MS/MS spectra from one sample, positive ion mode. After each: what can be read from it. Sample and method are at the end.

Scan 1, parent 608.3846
99.0436	30
114.0659	45
131.0701	66	C6H11O3+
133.0857	999	C6H13O3+ from *CCOCCOCCO
175.0963	39
177.1118	253	C8H17O4+ from *CCOCCOCCOCCO
221.1380	31
ID: C26H54O14, seen as [M+NH4]+; assigned to HO-PEG13-OH, OCCOCCOCCOCCOCCOCCOCCOCCOCCOCCOCCOCCOCCO. (p = 0.92). RT = 2.5 min.
Ranked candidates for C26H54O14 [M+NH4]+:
- HO-PEG13-OH, OCCOCCOCCOCCOCCOCCOCCOCCOCCOCCOCCOCCOCCO (92%)
- something else (8%)

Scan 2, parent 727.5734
184.0728	999	C5H15NO4P+
668.5242	246	C38H73N2O5P+•
709.6462	149
ID: [M+H]+ of SM 36:3;O2, C41H79N2O6P (rule-based lipid annotation). Sum composition; the individual chains are not resolved. RT = 17.1 min

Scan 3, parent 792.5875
184.0726	844	C5H15NO4P+
526.3612	81
651.5941	34
731.6781	101
732.5722	999
733.5364	339
ID: Lipid: PC O-38:6 (C46H82NO7P, [M+H]+). RT = 19.9 min

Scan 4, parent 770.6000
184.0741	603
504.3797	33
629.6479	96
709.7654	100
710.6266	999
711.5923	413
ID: ether phosphatidylcholine; PC O-36:3; C44H84NO7P; [M+H]+. RT = 21.6 min

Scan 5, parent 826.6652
184.0721	999	C5H15NO4P+
767.7275	41
796.5333	301
797.4500	89
ID: Lipid: PC O-40:3 (C48H92NO7P, [M+H]+). RT = 23.2 min

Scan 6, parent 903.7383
95.0852	15	C7H11+
97.1009	6
109.1010	11	C8H13+
119.0852	6
121.1011	7	C9H13+
123.1166	6
133.1013	6
135.1168	7	C10H15+
203.1793	9	C15H23+
239.2369	10	C16H31O+
264.2685	6
265.2525	13	C18H33O+
313.2737	25	C19H37O3+
327.2293	31	C20H32NaO2+
339.2890	33	C21H39O3+
575.5051	6
577.5190	122	C37H69O4+
578.5222	33
597.4868	10	C39H65O4+
599.5015	161
600.5056	46
619.4702	7	C39H64NaO4+
621.4852	120
622.4886	36
623.5015	9
625.5185	55	C41H69O4+
626.5226	19
647.5002	159	C41H68NaO4+
648.5048	53
903.7410	999	C57H100NaO6+ (precursor)
ID: Likely formula C57H100O6 ([M+Na]+, ion C57H100NaO6+). Likely class: Glycerolipids. (p = 0.96). RT = 27.6 min

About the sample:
MS platform: LTQ Velos ETD
Sample: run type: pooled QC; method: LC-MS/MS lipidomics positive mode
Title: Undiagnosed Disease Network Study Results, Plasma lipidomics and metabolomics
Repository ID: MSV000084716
